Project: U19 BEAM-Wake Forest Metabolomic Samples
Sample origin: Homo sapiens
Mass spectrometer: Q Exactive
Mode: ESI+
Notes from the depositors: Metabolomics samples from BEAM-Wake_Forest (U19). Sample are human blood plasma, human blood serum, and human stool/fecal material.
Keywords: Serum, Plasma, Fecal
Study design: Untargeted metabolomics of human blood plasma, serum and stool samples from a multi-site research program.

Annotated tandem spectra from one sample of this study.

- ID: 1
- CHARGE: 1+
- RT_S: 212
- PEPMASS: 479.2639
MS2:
69.070 | 107 C5H9+; 71.049 | 355 C4H7O+; 99.044 | 999 C5H7O2+; 107.086 | 128 C8H11+; 119.086 | 119 C9H11+; 133.101 | 140 C10H13+; 145.101 | 108 C11H13+; 147.117 | 122 C11H15+; 159.117 | 146 C12H15+; 161.096 | 127 C11H13O+
183.117 | 126 C14H15+; 187.112 | 106 C13H15O+; 187.148 | 166 C14H19+; 189.128 | 112 C13H17O+; 205.123 | 185 C13H17O2+; 225.127 | 114 C16H17O+; 229.159 | 180 C16H21O+; 247.169 | 749 C16H23O2+; 248.172 | 125; 283.170 | 105 C19H23O2+ (C7H16O6 lost)
407.222 | 221 C26H31O4+ (H8O4 lost); 425.232 | 213 C26H33O5+ (3 H2O lost)
Call: Composition C26H39O8+; not identified further. Confidence 0.99.

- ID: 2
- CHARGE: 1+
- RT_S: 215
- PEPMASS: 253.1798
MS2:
71.049 | 422 C4H7O+ (C11H18O2 lost); 81.070 | 349 C6H9+ (C9H16O3 lost); 87.044 | 317 C4H7O2+ (C11H18O lost); 93.070 | 327 C7H9+ (C8H16O3 lost); 95.049 | 433 C6H7O+ (C9H18O2 lost); 95.086 | 324 C7H11+ (C8H14O3 lost); 105.070 | 266 C8H9+ (C7H16O3 lost); 107.086 | 733 C8H11+ (C7H14O3 lost); 109.101 | 999 C8H13+ (C7H12O3 lost); 119.086 | 403 C9H11+ (C6H14O3 lost)
121.101 | 375 C9H13+ (C6H12O3 lost); 125.096 | 419 C8H13O+ (C7H12O2 lost); 127.112 | 249 C8H15O+ (C7H10O2 lost); 133.101 | 310 C10H13+ (C5H12O3 lost); 135.117 | 322 C10H15+ (C5H10O3 lost); 145.101 | 280; 147.117 | 574 C11H15+ (C4H10O3 lost); 149.096 | 236 C10H13O+ (C5H12O2 lost); 153.128 | 288 C10H17O+ (C5H8O2 lost); 189.164 | 231 C14H21+ (CH2O2 + H2O lost)
217.159 | 219 C15H21O+ (2 H2O lost); 235.169 | 407 C15H23O2+ (H2O lost)
Call: Composition C15H25O3+; not identified further. Confidence 1.00.

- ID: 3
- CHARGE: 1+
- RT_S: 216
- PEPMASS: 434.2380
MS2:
81.070 | 135 C6H9+; 83.086 | 149 C6H11+; 95.086 | 135 C7H11+; 99.044 | 87 C5H7O2+; 111.081 | 83 C7H11O+; 123.081 | 286 C8H11O+; 139.076 | 67 C8H11O2+; 141.091 | 76 C8H13O2+; 151.076 | 85 C9H11O2+; 157.086 | 86 C8H13O3+
167.070 | 124 C9H11O3+; 173.060 | 104 C11H9O2+; 175.097 | 138 C8H15O4+; 180.102 | 999 C10H14NO2+; 181.105 | 73; 187.097 | 105 C9H15O4+; 205.086 | 193 C12H13O3+; 213.112 | 407 C11H17O4+; 217.086 | 81 C13H13O3+; 231.123 | 216 C11H19O5+
243.123 | 179 C12H19O5+ (C8H17NO4 lost); 399.201 | 202 C20H31O8+ (H2O + NH3 lost)
Call: Composition C20H36NO9+; not identified further. Confidence 0.99.

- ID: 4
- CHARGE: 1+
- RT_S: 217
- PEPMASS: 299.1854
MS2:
55.055 | 219 C4H7+; 81.070 | 282 C6H9+; 83.086 | 234 C6H11+; 89.060 | 364 C4H9O2+; 93.070 | 389 C7H9+; 95.086 | 304 C7H11+; 97.101 | 453 C7H13+; 99.044 | 496 C5H7O2+; 107.086 | 292 C8H11+ (C8H16O5 lost); 109.065 | 216 C7H9O+ (C9H18O4 lost)
111.081 | 999 C7H11O+ (C9H16O4 lost); 123.080 | 198 C8H11O+ (C8H16O4 lost); 125.096 | 416 C8H13O+ (C8H14O4 lost); 133.086 | 326 C6H13O3+ (C10H14O2 lost); 137.096 | 188 C9H13O+ (C7H14O4 lost); 149.060 | 391 C9H9O2+ (C7H18O3 lost); 189.112 | 244 C9H17O4+ (C7H10O lost); 205.123 | 288 C13H17O2+ (C3H10O3 lost); 223.133 | 282 C13H19O3+ (C3H8O2 lost); 245.154 | 229 C16H21O2+ (3 H2O lost)
263.164 | 257 C16H23O3+ (2 H2O lost); 265.144 | 304 C15H21O4+ (CH6O lost)
Call: Composition C16H27O5+; not identified further. Confidence 0.98.

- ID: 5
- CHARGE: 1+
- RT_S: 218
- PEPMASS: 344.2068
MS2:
81.070 | 268 C6H9+; 93.070 | 332 C7H9+; 95.085 | 322 C7H11+; 99.044 | 365 C5H7O2+; 107.086 | 427 C8H11+; 121.101 | 322 C9H13+; 123.081 | 514 C8H11O+; 125.096 | 455 C8H13O+; 127.112 | 298 C8H15O+; 135.081 | 284 C9H11O+
151.112 | 286 C10H15O+ (C7H15NO5 lost); 153.091 | 393 C9H13O2+ (C8H17NO4 lost); 155.107 | 369 C9H15O2+ (C8H15NO4 lost); 163.112 | 622 C11H15O+ (C6H15NO5 lost); 165.091 | 273 C10H13O2+ (C7H17NO4 lost); 183.102 | 999 C10H15O3+ (C7H15NO3 lost); 249.185 | 522 C16H25O2+ (CH5NO4 lost); 273.149 | 353 C17H21O3+ (H9NO3 lost); 291.159 | 336 C17H23O4+ (2 H2O + NH3 lost); 291.195 | 437
309.170 | 394 C17H25O5+ (H2O + NH3 lost); 327.181 | 706 C17H27O6+ (NH3 lost)
Call: Ion C17H30NO6+, likely [M+NH4]+ of C17H26O6; structure open. Confidence 0.76.

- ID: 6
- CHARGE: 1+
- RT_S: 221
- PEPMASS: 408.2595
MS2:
55.055 | 291 C4H7+; 81.070 | 153 C6H9+; 83.086 | 567 C6H11+; 93.070 | 155 C7H9+; 97.101 | 366 C7H13+; 107.086 | 183 C8H11+; 111.081 | 333 C7H11O+; 125.096 | 542 C8H13O+; 129.091 | 224 C7H13O2+; 157.086 | 165 C8H13O3+
171.102 | 179 C9H15O3+; 175.097 | 265 C8H15O4+; 189.112 | 226 C9H17O4+; 203.128 | 253 C10H19O4+; 213.112 | 218 C11H17O4+ (C8H21NO4 lost); 217.143 | 239 C11H21O4+ (C8H17NO4 lost); 227.128 | 267; 231.123 | 266 C11H19O5+ (C8H19NO3 lost); 245.138 | 726 C12H21O5+ (C7H17NO3 lost); 355.211 | 281
373.222 | 999 C19H33O7+ (H2O + NH3 lost); 374.225 | 235
Call: Ion C19H38NO8+, likely [M+NH4]+ of C19H34O8; structure open. Confidence 0.99.

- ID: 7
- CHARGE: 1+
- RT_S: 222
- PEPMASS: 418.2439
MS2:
55.055 | 65 C4H7+; 71.049 | 288 C4H7O+; 81.070 | 115 C6H9+; 83.049 | 86 C5H7O+; 93.070 | 65 C7H9+; 95.086 | 93 C7H11+; 99.044 | 999 C5H7O2+; 100.047 | 53; 101.060 | 80 C5H9O2+; 107.086 | 72 C8H11+
109.101 | 49 C8H13+; 111.081 | 59 C7H11O+; 121.101 | 49 C9H13+; 123.081 | 82 C8H11O+; 125.060 | 74 C7H9O2+; 125.096 | 60 C8H13O+; 149.096 | 51 C10H13O+; 167.107 | 56 C10H15O2+; 180.102 | 100 C10H14NO2+; 209.117 | 97 C12H17O3+
292.117 | 54; 383.206 | 99 C20H31O7+ (H2O + NH3 lost)
Call: Ion C20H36NO8+, likely [M+NH4]+ of C20H32O8; structure open. Confidence 0.95.

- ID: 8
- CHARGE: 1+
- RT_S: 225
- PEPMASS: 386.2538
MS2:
55.055 | 231 C4H7+; 81.070 | 226 C6H9+; 83.086 | 249 C6H11+; 93.070 | 245 C7H9+; 95.086 | 216 C7H11+; 99.044 | 700 C5H7O2+; 107.086 | 325 C8H11+; 119.086 | 221 C9H11+; 125.096 | 366 C8H13O+; 147.117 | 221 C11H15+
149.096 | 265 C10H13O+; 165.091 | 221 C10H13O2+; 167.107 | 221 C10H15O2+; 183.102 | 368 C10H15O3+; 209.117 | 227 C12H17O3+ (C8H19NO3 lost); 260.129 | 217; 293.174 | 302 C17H25O4+ (C3H11NO2 lost); 315.196 | 283 C20H27O3+ (H9NO3 lost); 333.206 | 381 C20H29O4+ (2 H2O + NH3 lost); 351.216 | 999 C20H31O5+ (H2O + NH3 lost)
352.220 | 258; 371.170 | 283
Call: Ion C20H36NO6+, likely [M+NH4]+ of C20H32O6; structure open. Confidence 0.91.

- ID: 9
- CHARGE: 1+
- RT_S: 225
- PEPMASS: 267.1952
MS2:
71.049 | 341 C4H7O+ (C12H20O2 lost); 81.070 | 467 C6H9+ (C10H18O3 lost); 93.070 | 445 C7H9+ (C9H18O3 lost); 95.086 | 656 C7H11+ (C9H16O3 lost); 99.044 | 452 C5H7O2+ (C11H20O lost); 107.086 | 551 C8H11+ (C8H16O3 lost); 109.065 | 337 C7H9O+ (C9H18O2 lost); 109.101 | 392 C8H13+ (C8H14O3 lost); 111.081 | 351 C7H11O+ (C9H16O2 lost); 119.086 | 460 C9H11+ (C7H16O3 lost)
121.101 | 567 C9H13+ (C7H14O3 lost); 123.081 | 559 C8H11O+ (C8H16O2 lost); 125.060 | 461 C7H9O2+ (C9H18O lost); 125.096 | 408 C8H13O+ (C8H14O2 lost); 127.112 | 999 C8H15O+ (C8H12O2 lost); 139.112 | 757 C9H15O+ (C7H12O2 lost); 147.117 | 392 C11H15+ (C5H12O3 lost); 149.096 | 363 C10H13O+ (C6H14O2 lost); 155.107 | 670 C9H15O2+ (C7H12O lost); 163.112 | 363 C11H15O+ (C5H12O2 lost)
165.128 | 382 C11H17O+ (C5H10O2 lost); 183.102 | 381 C10H15O3+ (C6H12 lost)
Call: Composition C16H27O3+; not identified further. Confidence 0.99.

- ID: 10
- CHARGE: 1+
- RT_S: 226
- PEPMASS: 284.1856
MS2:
71.049 | 433 C4H7O+; 81.070 | 577 C6H9+; 93.070 | 594 C7H9+ (C8H17NO4 lost); 95.086 | 696 C7H11+ (C8H15NO4 lost); 97.065 | 432 C6H9O+ (C9H17NO3 lost); 99.044 | 969 C5H7O2+ (C10H19NO2 lost); 101.060 | 549 C5H9O2+ (C10H17NO2 lost); 107.086 | 620 C8H11+ (C7H15NO4 lost); 109.065 | 422 C7H9O+ (C8H17NO3 lost); 111.081 | 926 C7H11O+ (C8H15NO3 lost)
119.086 | 503 C9H11+ (C6H15NO4 lost); 121.101 | 657 C9H13+ (C6H13NO4 lost); 127.112 | 676 C8H15O+ (C7H11NO3 lost); 139.112 | 630 C9H15O+ (C6H11NO3 lost); 155.107 | 682 C9H15O2+ (C6H11NO2 lost); 163.075 | 940; 163.112 | 574 C11H15O+ (C4H11NO3 lost); 183.102 | 415 C10H15O3+ (C5H11NO lost); 231.138 | 490 C15H19O2+ (2 H2O + NH3 lost); 249.149 | 999 C15H21O3+ (H2O + NH3 lost)
249.185 | 608; 267.159 | 597 C15H23O4+ (NH3 lost)
Call: Composition C15H26NO4+; not identified further. Confidence 1.00.

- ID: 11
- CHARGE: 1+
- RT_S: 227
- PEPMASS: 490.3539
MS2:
59.050 | 285 C3H7O+; 70.065 | 274 C4H8N+; 81.070 | 268 C6H9+; 93.070 | 254 C7H9+; 95.086 | 264 C7H11+; 99.044 | 235 C5H7O2+; 107.086 | 291 C8H11+; 109.101 | 210 C8H13+; 121.065 | 297 C8H9O+; 121.101 | 207 C9H13+
125.096 | 240 C8H13O+; 133.101 | 226 C10H13+; 161.096 | 224 C11H13O+; 161.133 | 398 C12H17+; 180.102 | 234 C10H14NO2+; 255.211 | 282 C19H27+; 273.221 | 605 C19H29O+; 383.294 | 337 C26H39O2+ (C3H9NO3 lost); 412.322 | 281 C27H42NO2+ (C2H6O3 lost); 430.332 | 999 C27H44NO3+ (C2H4O2 lost)
431.335 | 285; 490.353 | 494 C29H48NO5+ precursor
Call: Ion C29H48NO5+, likely [M+H]+ of C29H47NO5; structure open. Likely class: Steroids and steroid derivatives. Confidence 0.91.
Chance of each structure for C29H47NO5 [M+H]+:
CC(=O)OC1CC(CO)CNC12OC1CC3C4CCC5CC(O)CCC5(C)C4CCC3(C)C1C2C (in silico) (0.10)
other (0.90)

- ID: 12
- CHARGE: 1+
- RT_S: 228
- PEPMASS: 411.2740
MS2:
81.070 | 657 C6H9+; 85.065 | 648 C5H9O+; 91.054 | 420 C7H7+; 93.070 | 477 C7H9+; 95.049 | 397 C6H7O+; 95.086 | 628 C7H11+; 99.044 | 621 C5H7O2+; 105.070 | 626 C8H9+; 107.086 | 885 C8H11+; 109.065 | 416 C7H9O+
109.101 | 822 C8H13+; 119.086 | 470 C9H11+; 121.101 | 475 C9H13+; 123.081 | 788 C8H11O+; 125.096 | 999 C8H13O+; 127.112 | 419 C8H15O+; 133.102 | 575 C10H13+; 135.081 | 385 C9H11O+; 143.107 | 427 C8H15O2+; 145.101 | 386 C11H13+
149.096 | 472 C10H13O+; 153.091 | 478 C9H13O2+
Call: Composition C23H39O6+; not identified further. Confidence 1.00.
